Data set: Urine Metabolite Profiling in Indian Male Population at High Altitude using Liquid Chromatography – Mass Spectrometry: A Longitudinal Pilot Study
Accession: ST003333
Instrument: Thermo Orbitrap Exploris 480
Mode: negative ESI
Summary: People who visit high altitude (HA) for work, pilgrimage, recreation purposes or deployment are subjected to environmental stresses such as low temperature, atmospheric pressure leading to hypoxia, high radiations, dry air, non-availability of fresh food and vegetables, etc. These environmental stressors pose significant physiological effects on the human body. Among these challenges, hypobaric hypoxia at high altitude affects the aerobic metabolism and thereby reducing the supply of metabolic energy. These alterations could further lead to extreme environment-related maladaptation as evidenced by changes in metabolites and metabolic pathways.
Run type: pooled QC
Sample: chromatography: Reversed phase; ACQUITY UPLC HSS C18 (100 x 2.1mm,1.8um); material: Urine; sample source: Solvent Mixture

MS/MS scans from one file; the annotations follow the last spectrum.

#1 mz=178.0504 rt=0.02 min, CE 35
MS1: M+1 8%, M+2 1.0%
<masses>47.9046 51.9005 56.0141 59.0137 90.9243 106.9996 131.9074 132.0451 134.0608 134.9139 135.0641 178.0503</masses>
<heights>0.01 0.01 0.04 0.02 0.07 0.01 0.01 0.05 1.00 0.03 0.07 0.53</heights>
<ann>"" "" "C2H2NO-" "" "" "" "" "C8H6NO- loss of CH2O2" "C8H8NO- loss of CO2" "" "" "C9H8NO3- precursor"</ann>
#2 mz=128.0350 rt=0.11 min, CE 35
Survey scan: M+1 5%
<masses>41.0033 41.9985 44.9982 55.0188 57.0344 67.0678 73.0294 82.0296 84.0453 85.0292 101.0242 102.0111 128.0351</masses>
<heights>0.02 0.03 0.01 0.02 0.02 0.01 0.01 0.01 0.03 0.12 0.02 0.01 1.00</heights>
<ann>"C2HO- loss of C3H5NO2" "CNO- loss of C4H6O2" "CHO2- loss of C4H5NO" "C3H3O- loss of C2H3NO2" "C3H5O- loss of C2HNO2" "" "C3H5O2- loss of C2HNO" "C4H4NO- loss of CH2O2" "C4H6NO- loss of CO2" "C4H5O2- loss of HNCO" "C4H5O3- loss of HCN" "" "C5H6NO3- precursor"</ann>
#3 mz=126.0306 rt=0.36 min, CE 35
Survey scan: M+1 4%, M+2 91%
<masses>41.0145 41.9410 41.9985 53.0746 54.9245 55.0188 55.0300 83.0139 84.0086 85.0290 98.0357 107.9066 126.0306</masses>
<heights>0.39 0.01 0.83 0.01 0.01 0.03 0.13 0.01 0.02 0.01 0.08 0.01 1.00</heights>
<ann>"" "" "CNO- loss of C3H4N2O" "" "" "C3H3O- loss of CHN3O" "C2H3N2- loss of C2HNO2" "" "" "" "C3H4N3O- loss of CO" "" "C4H4N3O2- precursor"</ann>
#4 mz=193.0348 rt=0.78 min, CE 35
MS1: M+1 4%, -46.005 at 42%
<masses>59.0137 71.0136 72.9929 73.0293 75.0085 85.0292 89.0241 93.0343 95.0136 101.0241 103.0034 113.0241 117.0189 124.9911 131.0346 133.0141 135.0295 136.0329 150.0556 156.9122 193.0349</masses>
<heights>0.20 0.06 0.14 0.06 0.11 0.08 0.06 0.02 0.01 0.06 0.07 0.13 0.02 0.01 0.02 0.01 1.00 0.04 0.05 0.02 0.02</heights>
<ann>"C2H3O2-" "C3H3O2-" "C2HO3-" "C3H5O2-" "C2H3O3-" "C4H5O2-" "C3H5O3-" "" "" "C4H5O3- loss of C2H4O4" "C3H3O4- loss of C3H6O3" "C5H5O3- loss of CH4O4" "" "" "" "" "C4H7O5- loss of C2H2O2" "" "" "" "C6H9O7- precursor"</ann>
#5 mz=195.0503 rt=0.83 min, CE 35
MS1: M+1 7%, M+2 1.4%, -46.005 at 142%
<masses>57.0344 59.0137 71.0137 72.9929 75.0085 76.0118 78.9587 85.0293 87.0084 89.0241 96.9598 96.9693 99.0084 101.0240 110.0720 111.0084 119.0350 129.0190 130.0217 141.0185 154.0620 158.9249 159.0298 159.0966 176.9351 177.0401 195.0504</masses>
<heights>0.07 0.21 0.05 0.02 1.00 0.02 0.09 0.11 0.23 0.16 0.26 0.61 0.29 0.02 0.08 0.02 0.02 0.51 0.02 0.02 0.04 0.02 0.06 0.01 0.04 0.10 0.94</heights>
<ann>"C3H5O-" "C2H3O2-" "C3H3O2-" "" "C2H3O3-" "" "" "C4H5O2-" "C3H3O3-" "C3H5O3-" "" "" "C4H3O3- loss of C2H8O4" "" "" "" "" "C5H5O4- loss of CH6O3" "" "" "" "" "C6H7O5- loss of 2 H2O" "" "" "C6H9O6- loss of H2O" "C6H11O7- precursor"</ann>
#6 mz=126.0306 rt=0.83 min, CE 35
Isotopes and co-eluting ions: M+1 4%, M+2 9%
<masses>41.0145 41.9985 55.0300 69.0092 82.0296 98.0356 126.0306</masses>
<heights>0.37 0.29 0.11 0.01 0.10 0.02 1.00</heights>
<ann>"" "CNO- loss of C3H4N2O" "C2H3N2- loss of C2HNO2" "" "" "C3H4N3O- loss of CO" "C4H4N3O2- precursor"</ann>
#7 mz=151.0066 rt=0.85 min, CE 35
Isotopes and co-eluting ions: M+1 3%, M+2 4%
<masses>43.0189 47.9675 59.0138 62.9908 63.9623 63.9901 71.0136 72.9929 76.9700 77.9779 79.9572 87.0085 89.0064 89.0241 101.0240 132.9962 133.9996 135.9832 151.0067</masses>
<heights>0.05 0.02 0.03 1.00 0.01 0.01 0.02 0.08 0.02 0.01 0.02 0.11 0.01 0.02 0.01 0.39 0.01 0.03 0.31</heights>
<ann>"C2H3O-" "" "" "CH3OS- loss of C3H4O3" "" "" "" "C2HO3- loss of C2H6OS" "" "" "" "C3H3O3- loss of CH4OS" "" "" "" "C4H5O3S- loss of H2O" "" "" "C4H7O4S- precursor"</ann>
#8 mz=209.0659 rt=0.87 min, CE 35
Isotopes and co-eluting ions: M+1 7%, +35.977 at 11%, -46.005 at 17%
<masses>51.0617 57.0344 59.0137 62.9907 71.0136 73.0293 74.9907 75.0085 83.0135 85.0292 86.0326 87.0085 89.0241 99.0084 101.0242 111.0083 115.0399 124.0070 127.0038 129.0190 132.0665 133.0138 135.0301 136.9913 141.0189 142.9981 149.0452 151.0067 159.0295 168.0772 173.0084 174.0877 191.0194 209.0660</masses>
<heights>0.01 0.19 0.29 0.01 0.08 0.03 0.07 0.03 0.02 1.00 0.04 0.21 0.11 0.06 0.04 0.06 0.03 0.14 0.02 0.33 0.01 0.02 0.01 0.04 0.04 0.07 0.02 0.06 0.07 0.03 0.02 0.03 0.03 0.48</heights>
<ann>"" "C3H5O-" "C2H3O2-" "" "C3H3O2-" "" "" "" "" "C4H5O2-" "" "C3H3O3-" "C3H5O3-" "C4H3O3-" "" "C5H3O3- loss of C2H10O4" "" "" "" "C5H5O4- loss of C2H8O3" "" "" "" "" "" "C5H3O5- loss of C2H10O2" "" "" "C6H7O5- loss of CH6O2" "" "" "" "" "C7H13O7- precursor"</ann>
#9 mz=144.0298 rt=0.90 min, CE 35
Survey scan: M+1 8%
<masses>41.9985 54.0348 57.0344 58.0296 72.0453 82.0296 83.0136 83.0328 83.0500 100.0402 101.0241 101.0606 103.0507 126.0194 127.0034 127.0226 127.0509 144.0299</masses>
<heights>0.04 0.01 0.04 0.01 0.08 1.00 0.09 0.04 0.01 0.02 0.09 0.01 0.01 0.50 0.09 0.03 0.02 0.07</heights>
<ann>"CNO-" "" "C3H5O- loss of C2HNO3" "" "C3H6NO- loss of C2O3" "C4H4NO- loss of CH2O3" "C4H3O2- loss of CH3NO2" "" "" "" "C4H5O3- loss of HNCO" "" "" "C5H4NO3- loss of H2O" "C5H3O4- loss of NH3" "" "" "C5H6NO4- precursor"</ann>
#10 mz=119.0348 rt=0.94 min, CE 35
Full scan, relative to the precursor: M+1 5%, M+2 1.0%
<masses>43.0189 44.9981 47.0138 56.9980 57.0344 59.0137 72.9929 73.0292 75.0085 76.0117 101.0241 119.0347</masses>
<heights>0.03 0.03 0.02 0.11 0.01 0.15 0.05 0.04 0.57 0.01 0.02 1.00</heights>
<ann>"C2H3O- loss of C2H4O3" "CHO2- loss of C3H6O2" "CH3O2- loss of C3H4O2" "C2HO2- loss of C2H6O2" "" "C2H3O2- loss of C2H4O2" "C2HO3- loss of C2H6O" "C3H5O2- loss of CH2O2" "C2H3O3- loss of C2H4O" "" "" "C4H7O4- precursor"</ann>
#11 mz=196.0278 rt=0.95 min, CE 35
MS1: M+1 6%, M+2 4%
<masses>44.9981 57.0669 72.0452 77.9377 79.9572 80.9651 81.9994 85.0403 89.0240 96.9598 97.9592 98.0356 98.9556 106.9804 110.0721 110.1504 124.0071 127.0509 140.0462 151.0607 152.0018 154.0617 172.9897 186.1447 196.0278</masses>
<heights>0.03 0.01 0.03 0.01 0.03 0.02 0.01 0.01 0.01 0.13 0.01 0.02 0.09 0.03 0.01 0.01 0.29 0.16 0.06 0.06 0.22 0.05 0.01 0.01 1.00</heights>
<ann>"CHO2-" "" "C3H6NO-" "" "" "HO3S-" "" "" "C3H5O3-" "HO4S- loss of C5H9NO" "" "" "" "C2H3O3S- loss of C3H7NO2" "" "" "C2H6NO3S- loss of C3H4O2" "" "" "" "C3H6NO4S- loss of C2H4O" "" "" "" "C5H10NO5S- precursor"</ann>
#12 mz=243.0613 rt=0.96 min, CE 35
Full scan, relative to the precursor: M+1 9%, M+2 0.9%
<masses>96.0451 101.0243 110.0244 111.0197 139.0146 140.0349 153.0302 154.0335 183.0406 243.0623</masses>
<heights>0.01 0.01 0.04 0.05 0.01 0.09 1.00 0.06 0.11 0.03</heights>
<ann>"C5H6NO-" "" "C5H4NO2-" "C4H3N2O2- (piece *c1cnc(O)nc1O)" "C5H3N2O3-" "C6H6NO3-" "C6H5N2O3- loss of C3H6O3" "" "C7H7N2O4- loss of C2H4O2" "C9H11N2O6- precursor"</ann>
#13 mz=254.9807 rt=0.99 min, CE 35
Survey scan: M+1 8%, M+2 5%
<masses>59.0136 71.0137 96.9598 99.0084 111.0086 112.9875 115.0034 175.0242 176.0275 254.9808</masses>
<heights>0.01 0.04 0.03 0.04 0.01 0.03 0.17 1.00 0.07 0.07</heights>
<ann>"" "" "" "" "" "" "C4H3O4-" "C6H7O6- loss of SO3" "" "C6H7O9S- precursor"</ann>
#14 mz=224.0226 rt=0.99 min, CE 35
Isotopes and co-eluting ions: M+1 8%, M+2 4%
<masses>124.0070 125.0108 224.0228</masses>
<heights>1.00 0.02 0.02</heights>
<ann>"C2H6NO3S-" "" "C6H10NO6S- precursor"</ann>
#15 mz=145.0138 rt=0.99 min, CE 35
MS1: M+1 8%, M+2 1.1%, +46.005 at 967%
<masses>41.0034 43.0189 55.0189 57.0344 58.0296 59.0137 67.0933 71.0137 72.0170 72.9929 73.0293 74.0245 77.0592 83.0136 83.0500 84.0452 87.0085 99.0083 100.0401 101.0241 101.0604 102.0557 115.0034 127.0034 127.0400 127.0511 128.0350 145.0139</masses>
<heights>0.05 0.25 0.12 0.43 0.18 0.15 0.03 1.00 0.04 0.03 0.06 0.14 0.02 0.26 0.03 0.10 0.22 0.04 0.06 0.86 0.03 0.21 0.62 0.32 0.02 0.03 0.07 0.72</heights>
<ann>"C2HO-" "C2H3O-" "C3H3O- loss of C2H2O4" "C3H5O- loss of C2O4" "" "C2H3O2- loss of C3H2O3" "" "C3H3O2- loss of C2H2O3" "" "" "C3H5O2- loss of C2O3" "" "" "C4H3O2- loss of CH2O3" "" "" "C3H3O3- loss of C2H2O2" "" "" "C4H5O3- loss of CO2" "" "" "C4H3O4- loss of CH2O" "C5H3O4- loss of H2O" "" "" "" "C5H5O5- precursor"</ann>
#16 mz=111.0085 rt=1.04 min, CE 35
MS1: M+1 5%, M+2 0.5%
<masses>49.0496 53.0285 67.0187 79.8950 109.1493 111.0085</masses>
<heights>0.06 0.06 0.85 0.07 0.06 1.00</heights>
<ann>"" "" "C4H3O- loss of CO2" "" "" "C5H3O3- precursor"</ann>
#17 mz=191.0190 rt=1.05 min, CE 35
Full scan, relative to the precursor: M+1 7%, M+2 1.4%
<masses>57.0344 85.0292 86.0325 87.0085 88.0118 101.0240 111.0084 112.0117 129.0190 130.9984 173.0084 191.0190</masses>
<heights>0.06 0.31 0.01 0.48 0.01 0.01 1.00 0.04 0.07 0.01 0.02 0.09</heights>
<ann>"C3H5O-" "C4H5O2-" "" "C3H3O3-" "" "" "C5H3O3- loss of CH4O4" "" "C5H5O4- loss of CH2O3" "" "C6H5O6- loss of H2O" "C6H7O7- precursor"</ann>
#18 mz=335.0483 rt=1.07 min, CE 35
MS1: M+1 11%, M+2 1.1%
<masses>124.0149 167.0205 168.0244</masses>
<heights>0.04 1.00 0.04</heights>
<ann>"" "C5H3N4O3-" ""</ann>

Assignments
1 (178.0504): The ion is C9H8NO3-. (p = 1.00)
2 (128.0350): The ion is C5H6NO3-. (p = 1.00)
3 (126.0306): Likely formula C4H5N3O2 ([M-H]-, ion C4H4N3O2-).
Structure candidates for C4H5N3O2 [M-H]-, most likely first: 2-amino-1-methylimidazole-4,5-dione, CN1C(=N)NC(=O)C1=O, p=0.12; 2-amino-1,4-dihydropyrimidine-5,6-dione, NC1=NCC(=O)C(=O)N1, p=0.03; none of these, p=0.85
4 (193.0348): The ion is C6H9O7-.
5 (195.0503): The ion is C6H11O7-. Likely class: Organooxygen compounds. (p = 1.00)
6 (126.0306): Likely formula C4H5N3O2 ([M-H]-, ion C4H4N3O2-).
Structure candidates for C4H5N3O2 [M-H]-, most likely first: 6-Azathymine, Cc1n[nH]c(=O)[nH]c1=O, p=0.12; 2-amino-1-methylimidazole-4,5-dione, CN1C(=N)NC(=O)C1=O, p=0.09; 5-imino-1-methylimidazolidine-2,4-dione, CN1C(=N)C(=O)NC1=O, p=0.04; none of these, p=0.75
7 (151.0066): Likely formula C4H8O4S ([M-H]-, ion C4H7O4S-). Likely class: Organooxygen compounds. (p = 0.99).
Structure candidates for C4H8O4S [M-H]-, most likely first: 2-hydroxy-3-methylsulfinylpropanoic acid, C[S+]([O-])CC(O)C(=O)O (in silico), p=0.20; 3-Hydroxy-3-(methyl-sulphinyl)-propanoic acid, C[S+]([O-])C(O)CC(=O)O, p=0.05; none of these, p=0.75
8 (209.0659): The ion is C7H13O7-.
9 (144.0298): Likely formula C5H7NO4 ([M-H]-, ion C5H6NO4-). (p = 0.96).
Structure candidates for C5H7NO4 [M-H]-, most likely first: alpha-Ketoglutaramate, NC(=O)CCC(=O)C(=O)O, p=0.12; 4-hydroxy-5-oxopyrrolidine-2-carboxylic acid, O=C1NC(C(=O)O)CC1O, p=0.10; none of these, p=0.78
10 (119.0348): The ion is C4H7O4-. Likely class: Organooxygen compounds.
11 (196.0278): Likely formula C5H11NO5S ([M-H]-, ion C5H10NO5S-). Likely class: Organic sulfonic acids and derivatives. (p = 1.00).
Structure candidates for C5H11NO5S [M-H]-, most likely first: 2-(2-hydroxypropanoylamino)ethanesulfonic acid, CC(O)C(=O)NCCS(=O)(=O)O (in silico), p=0.16; none of these, p=0.84
12 (243.0613): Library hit: Pseudouridine; C9H12N2O6; [M-H]-; OCC1OC(c2cnc(O)nc2O)C(O)C1O. Belongs to Nucleosides, nucleotides, and analogues / Nucleoside and nucleotide analogues.
13 (254.9807): Likely formula C6H8O9S ([M-H]-, ion C6H7O9S-). (p = 0.99).
Structure candidates for C6H8O9S [M-H]-, most likely first: ascorbic acid 2-sulfate, O=C1OC(C(O)CO)C(O)=C1OS(=O)(=O)O, p=0.26; Ascorbic acid 3-sulfate, O=C1OC(C(O)CO)C(OS(=O)(=O)O)=C1O, p=0.08; none of these, p=0.66
14 (224.0226): Likely formula C6H11NO6S ([M-H]-, ion C6H10NO6S-). Likely class: Fatty Acyls.
Structure candidates for C6H11NO6S [M-H]-, most likely first: succinoyltaurine, O=C(O)CCC(=O)NCCS(=O)(=O)O, p=0.49; none of these, p=0.51
15 (145.0138): Likely formula C5H6O5 ([M-H]-, ion C5H5O5-).
Structure candidates for C5H6O5 [M-H]-, most likely first: 3-hydroxy-3-(hydroxymethyl)oxolane-2,5-dione, O=C1CC(O)(CO)C(=O)O1, p=0.08; 3,4-dihydroxy-5-oxooxolane-2-carbaldehyde, O=CC1OC(=O)C(O)C1O, p=0.07; 2,5-dihydroxy-3,4-dioxopentanal, O=CC(O)C(=O)C(=O)CO, p=0.06; none of these, p=0.79
16 (111.0085): Likely formula C5H4O3 ([M-H]-, ion C5H3O3-). (p = 0.95).
Structure candidates for C5H4O3 [M-H]-, most likely first: 3-Furoic acid, O=C(O)c1ccoc1, p=0.18; 5-oxo-2H-furan-3-carbaldehyde, O=CC1=CC(=O)OC1, p=0.03; none of these, p=0.79
17 (191.0190): [M-H]- of Citric acid (C6H8O7); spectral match. O=C(O)CC(O)(CC(=O)O)C(=O)O. Compound class: Carboxylic acids and derivatives.
18 (335.0483): The ion is C10H7N8O6-.
